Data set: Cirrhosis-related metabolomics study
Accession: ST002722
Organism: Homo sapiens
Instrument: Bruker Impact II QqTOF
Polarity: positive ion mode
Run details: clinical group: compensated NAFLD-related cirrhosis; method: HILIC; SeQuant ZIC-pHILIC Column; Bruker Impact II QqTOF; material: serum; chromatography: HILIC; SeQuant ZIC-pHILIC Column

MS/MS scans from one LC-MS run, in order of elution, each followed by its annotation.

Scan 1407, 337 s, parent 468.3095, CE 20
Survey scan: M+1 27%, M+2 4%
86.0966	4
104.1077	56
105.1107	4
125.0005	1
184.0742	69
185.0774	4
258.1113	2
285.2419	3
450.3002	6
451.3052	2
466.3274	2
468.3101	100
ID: Peaks explained: 450.3002 C22H45NO6P+, 285.2419 C17H33O3+, 104.1077 C5H14NO+, 86.0966 C5H12N+. lysophosphatidylcholine; LPC 14:0; C22H46NO7P; [M+H]+. Branching and the place of the chain on the backbone are not determined.

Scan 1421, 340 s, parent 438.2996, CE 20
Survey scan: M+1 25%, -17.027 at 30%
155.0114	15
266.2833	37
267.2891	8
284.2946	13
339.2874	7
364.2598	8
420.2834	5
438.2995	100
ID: Peaks explained: 420.2834 C21H43NO5P+, 364.2598 C18H39NO4P+, 284.2946 C18H38NO+, 266.2833 C18H36N+. [M+H]+ of C21H44NO6P. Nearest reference: LPE O-16:1; the fit is partial. Double-bond position and branching are not determined. Compound class: ether lysophosphatidylethanolamine.

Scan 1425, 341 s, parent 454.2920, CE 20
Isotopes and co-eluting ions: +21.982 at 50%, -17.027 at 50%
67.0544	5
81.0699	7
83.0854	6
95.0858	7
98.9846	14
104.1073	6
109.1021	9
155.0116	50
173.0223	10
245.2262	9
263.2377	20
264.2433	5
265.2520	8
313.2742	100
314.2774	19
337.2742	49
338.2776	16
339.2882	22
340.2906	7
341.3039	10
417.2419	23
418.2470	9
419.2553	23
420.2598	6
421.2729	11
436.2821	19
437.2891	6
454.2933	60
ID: Fragment formulas: 419.2553 C21H40O6P+, 313.2742 C19H37O3+, 263.2377 C18H31O+. Fragments are those of a lysophosphatidylethanolamine. Mass fits LPE 16:0, C21H44NO7P, as [M+H]+.

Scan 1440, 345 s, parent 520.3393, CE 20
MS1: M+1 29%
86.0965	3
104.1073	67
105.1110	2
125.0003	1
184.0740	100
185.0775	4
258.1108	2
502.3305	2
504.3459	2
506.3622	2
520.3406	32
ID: [M+H]+ of LPC 18:2, C26H50NO7P (rule-based lipid annotation).

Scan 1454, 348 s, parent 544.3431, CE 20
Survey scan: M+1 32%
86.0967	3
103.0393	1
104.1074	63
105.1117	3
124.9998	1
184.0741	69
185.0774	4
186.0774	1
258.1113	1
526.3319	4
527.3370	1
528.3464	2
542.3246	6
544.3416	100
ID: Assigned ions: 526.3319 C28H49NO6P+, 104.1074 C5H14NO+, 86.0967 C5H12N+. LPC 20:4, C28H50NO7P, [M+H]+; lysophosphatidylcholine by its class-specific fragments. Double-bond position and branching are not determined.

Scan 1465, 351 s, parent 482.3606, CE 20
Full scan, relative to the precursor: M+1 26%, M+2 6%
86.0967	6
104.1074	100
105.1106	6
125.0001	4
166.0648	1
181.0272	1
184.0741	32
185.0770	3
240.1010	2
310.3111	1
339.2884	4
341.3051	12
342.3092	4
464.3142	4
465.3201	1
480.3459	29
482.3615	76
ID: Assigned ions: 125.0001 C2H6O4P+, 104.1074 C5H14NO+. Level 3: C24H52NO6P | [M+H]+ | LPC O-16:0 or isomer. Belongs to ether lysophosphatidylcholine.

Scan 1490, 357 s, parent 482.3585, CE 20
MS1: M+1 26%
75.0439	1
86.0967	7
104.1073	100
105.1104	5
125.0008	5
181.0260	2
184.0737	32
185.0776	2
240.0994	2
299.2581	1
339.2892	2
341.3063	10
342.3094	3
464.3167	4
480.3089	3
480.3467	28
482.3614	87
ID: Diagnostic: 184.0737 phosphocholine head group, 104.1073 choline. C24H52NO6P, [M+H]+: LPC O-16:0 or an isomer (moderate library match). Branching and the place of the chain on the backbone are not determined. (ether lysophosphatidylcholine)

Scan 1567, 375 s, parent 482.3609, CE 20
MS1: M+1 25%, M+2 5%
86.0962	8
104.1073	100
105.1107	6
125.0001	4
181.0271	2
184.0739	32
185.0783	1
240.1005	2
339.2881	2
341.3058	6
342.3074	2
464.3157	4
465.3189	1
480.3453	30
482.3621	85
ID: Fragment formulas: 184.0739 C5H15NO4P+, 125.0001 C2H6O4P+, 104.1073 C5H14NO+, 86.0962 C5H12N+. [M+H]+ of C24H52NO6P. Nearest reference: LPC O-16:0; the fit is partial. Branching and the place of the chain on the backbone are not determined. Compound class: ether lysophosphatidylcholine.

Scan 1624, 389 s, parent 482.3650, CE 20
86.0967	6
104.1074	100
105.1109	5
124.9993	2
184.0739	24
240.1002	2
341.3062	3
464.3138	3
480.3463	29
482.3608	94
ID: Main product ions: 184.0739 C5H15NO4P+, 104.1074 C5H14NO+, 86.0967 C5H12N+. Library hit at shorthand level: LPC O-16:0 | C24H52NO6P | [M+H]+. Class: ether lysophosphatidylcholine.

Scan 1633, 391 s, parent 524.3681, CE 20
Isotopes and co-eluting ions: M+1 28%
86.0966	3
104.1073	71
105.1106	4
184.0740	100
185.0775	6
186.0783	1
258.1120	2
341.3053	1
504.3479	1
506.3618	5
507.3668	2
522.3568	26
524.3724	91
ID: Neutral losses: H2O (water) to 506.3618, C5H14NO4P (phosphocholine) to 341.3053. Diagnostic: 104.1073 choline. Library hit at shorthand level: LPC 18:0 | C26H54NO7P | [M+H]+. The spectrum gives chain length, not branching or attachment site. Class: lysophosphatidylcholine.

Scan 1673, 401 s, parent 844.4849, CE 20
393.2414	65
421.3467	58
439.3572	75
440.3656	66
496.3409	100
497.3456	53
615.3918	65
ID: Unassigned.

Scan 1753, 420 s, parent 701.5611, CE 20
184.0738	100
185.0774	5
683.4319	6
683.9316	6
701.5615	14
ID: Lipid SM 34:2;O2 (C39H77N2O6P, [M+H]+); chains and positions are not fixed. (p = 0.92)
